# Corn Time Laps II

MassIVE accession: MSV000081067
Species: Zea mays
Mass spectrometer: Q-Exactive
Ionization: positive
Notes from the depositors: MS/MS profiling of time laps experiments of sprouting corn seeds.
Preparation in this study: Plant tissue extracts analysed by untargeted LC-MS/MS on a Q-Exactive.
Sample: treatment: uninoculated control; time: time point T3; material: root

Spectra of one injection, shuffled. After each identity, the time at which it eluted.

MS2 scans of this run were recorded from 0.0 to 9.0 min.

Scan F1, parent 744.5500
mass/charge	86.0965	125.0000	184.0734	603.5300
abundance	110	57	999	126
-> Composition C41H79NO8P+; not identified further. Likely class: Glycerophospholipids. (p = 0.99). Observed at 5.4 min.
Peak assignments: 184.0734: C5H15NO4P+; 125.0000: C2H6O4P+; 86.0965: C5H12N+

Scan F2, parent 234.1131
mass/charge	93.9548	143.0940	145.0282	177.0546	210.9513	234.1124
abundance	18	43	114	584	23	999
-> Composition C13H16NO3+; not identified further. (p = 0.99). Observed at 1.5 min.
Peak assignments: 234.1124: C13H16NO3+ precursor; 177.0546: C10H9O3+ (C3H7N lost); 145.0282: C9H5O2+ (C4H11NO lost)

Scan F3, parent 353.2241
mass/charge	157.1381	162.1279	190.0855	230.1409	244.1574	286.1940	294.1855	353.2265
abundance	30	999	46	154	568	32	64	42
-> Composition C22H29N2O2+; not identified further. Likely class: Oxazinanes. (p = 1.00). Observed at 3.1 min.
Peak assignments: 353.2265: C22H29N2O2+ precursor; 294.1855: C20H24NO+ (C2H5NO lost); 244.1574: C15H20N2O+•; 230.1409: C14H18N2O+•; 190.0855: C11H12NO2+; 162.1279: C11H16N+

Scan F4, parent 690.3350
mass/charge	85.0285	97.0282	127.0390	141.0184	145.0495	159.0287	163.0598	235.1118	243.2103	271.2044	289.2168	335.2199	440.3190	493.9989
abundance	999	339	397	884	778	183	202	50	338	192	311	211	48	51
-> C32H52NO15+; most likely C32H48O15 as [M+NH4]+. No structure assigned. (p = 0.97). Observed at 3.4 min.
Peak assignments: 335.2199: C20H31O4+; 289.2168: C19H29O2+; 271.2044: C19H27O+; 243.2103: C18H27+; 235.1118: C17H15O+; 163.0598: C6H11O5+; 159.0287: C6H7O5+; 145.0495: C6H9O4+; 141.0184: C6H5O4+; 127.0390: C6H7O3+; 97.0282: C5H5O2+; 85.0285: C4H5O2+

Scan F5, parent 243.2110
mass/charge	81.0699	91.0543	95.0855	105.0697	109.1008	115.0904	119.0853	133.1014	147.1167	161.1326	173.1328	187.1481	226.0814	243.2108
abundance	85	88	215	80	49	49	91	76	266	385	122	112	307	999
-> Composition C18H27+; not identified further. (p = 0.99). Observed at 4.4 min.
Peak assignments: 243.2108: C18H27+ precursor; 187.1481: C14H19+ (C4H8 lost); 173.1328: C13H17+ (C5H10 lost); 161.1326: C12H17+ (C6H10 lost); 147.1167: C11H15+ (C7H12 lost); 133.1014: C10H13+; 119.0853: C9H11+; 109.1008: C8H13+; 105.0697: C8H9+; 95.0855: C7H11+; 91.0543: C7H7+; 81.0699: C6H9+
Chance of each structure: CC12CC=C3C4=C(CCCC4)CCC3C1CCC2 as [M+H]+ 0.30; CC12CCC3C4CCCC=C4CCC3C1CCC2O as [M+H-H2O]+ 0.03; not listed 0.67

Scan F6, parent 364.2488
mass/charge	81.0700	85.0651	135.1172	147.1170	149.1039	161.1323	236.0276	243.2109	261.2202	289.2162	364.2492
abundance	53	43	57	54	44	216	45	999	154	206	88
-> Composition C21H34NO4+; not identified further. Likely class: Carboxylic acids and derivatives. (p = 1.00). Observed at 4.0 min.
Peak assignments: 364.2492: C21H34NO4+ precursor; 289.2162: C19H29O2+ (C2H5NO2 lost); 261.2202: C18H29O+; 243.2109: C18H27+; 161.1323: C12H17+; 147.1170: C11H15+; 135.1172: C10H15+; 85.0651: C5H9O+; 81.0700: C6H9+

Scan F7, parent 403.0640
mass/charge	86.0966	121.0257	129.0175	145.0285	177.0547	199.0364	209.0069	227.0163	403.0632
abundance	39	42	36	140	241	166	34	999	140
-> C17H16NaO10+; most likely C17H16O10 as [M+Na]+. No structure assigned. (p = 0.98). Observed at 1.8 min.
Peak assignments: 403.0632: C17H16NaO10+ precursor; 227.0163: C7H8NaO7+; 199.0364: C10H8NaO3+; 177.0547: C10H9O3+; 145.0285: C9H5O2+; 121.0257: C5H6NaO2+

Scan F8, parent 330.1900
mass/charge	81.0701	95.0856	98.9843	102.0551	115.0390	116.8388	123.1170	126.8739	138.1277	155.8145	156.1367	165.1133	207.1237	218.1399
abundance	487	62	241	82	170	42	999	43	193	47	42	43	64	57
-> C16H28NO6+; most likely C16H27NO6 as [M+H]+. No structure assigned. Likely class: Fatty Acyls. (p = 0.92). Observed at 4.6 min.
Peak assignments: 218.1399: C10H20NO4+; 207.1237: C9H19O5+; 138.1277: C9H16N+; 123.1170: C9H15+; 115.0390: C5H7O3+; 102.0551: C4H8NO2+; 95.0856: C7H11+; 81.0701: C6H9+
